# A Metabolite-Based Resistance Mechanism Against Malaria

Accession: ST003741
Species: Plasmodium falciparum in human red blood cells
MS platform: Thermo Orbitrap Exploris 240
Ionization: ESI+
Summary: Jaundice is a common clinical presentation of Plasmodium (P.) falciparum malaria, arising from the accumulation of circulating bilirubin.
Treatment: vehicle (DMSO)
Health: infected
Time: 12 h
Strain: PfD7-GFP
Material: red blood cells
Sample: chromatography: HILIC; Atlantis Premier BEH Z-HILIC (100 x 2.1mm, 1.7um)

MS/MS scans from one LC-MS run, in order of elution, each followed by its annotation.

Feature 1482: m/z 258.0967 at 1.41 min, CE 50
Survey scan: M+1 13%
# TALL [above 30% of base peak]
152.070 [C8H10NO2+ (C3H6O4 lost)]; 180.065 [C9H10NO3+ (C2H6O3 lost)]
# MEDIUM [10-30%]
120.045 [C7H6NO+ (C4H10O5 lost)]; 212.091 [C10H14NO4+ (CH2O2 lost)]; 166.049 [C8H8NO3+ (C3H8O3 lost)]; 154.051; 55.018 [C3H3O+]; 198.076 [C9H12NO4+ (C2H4O2 lost)]; 138.056; 92.049 [C6H6N+ (C5H10O6 lost)]; 208.061 [C10H10NO4+ (CH6O2 lost)]; 240.087 [C11H14NO5+ (H2O lost)]
# SHORT [below 10%]
130.945; 74.970
Annotation: Ion C11H16NO6+, likely [M+H]+ of C11H15NO6; structure open. Likely class: Carboxylic acids and derivatives.
Structure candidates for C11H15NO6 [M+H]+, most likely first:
  COC(=O)CCC(C#N)(CCC(=O)O)C(=O)OC (in silico), p=0.09
  COC(=O)C(CC(=O)O)C1N=CCCC1C(=O)O, p=0.05
  COC(=O)C1C(C(=O)O)C2CCC1N2C(=O)OC, p=0.03
  other, p=0.83

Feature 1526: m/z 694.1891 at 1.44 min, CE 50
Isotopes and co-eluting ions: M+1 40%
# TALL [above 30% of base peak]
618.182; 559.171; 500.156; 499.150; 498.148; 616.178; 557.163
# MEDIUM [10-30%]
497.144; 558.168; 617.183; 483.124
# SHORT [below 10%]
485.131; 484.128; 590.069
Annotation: Not annotated.

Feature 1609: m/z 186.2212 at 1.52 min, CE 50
# TALL [above 30% of base peak]
57.070 [C4H9+ (C8H19N lost)]; 186.222 [C12H28N+ (precursor)]; 71.085 [C5H11+ (C7H17N lost)]
# MEDIUM [10-30%]
70.069; 65.082
Annotation: Composition C12H28N+; not identified further. Likely class: Organonitrogen compounds.

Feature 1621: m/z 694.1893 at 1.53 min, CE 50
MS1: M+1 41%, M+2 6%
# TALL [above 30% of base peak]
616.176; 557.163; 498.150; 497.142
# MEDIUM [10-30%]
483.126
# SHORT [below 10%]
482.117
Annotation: Unknown.

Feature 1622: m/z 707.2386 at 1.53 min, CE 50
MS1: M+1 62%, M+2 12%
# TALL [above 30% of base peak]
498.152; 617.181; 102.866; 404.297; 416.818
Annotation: Unassigned.
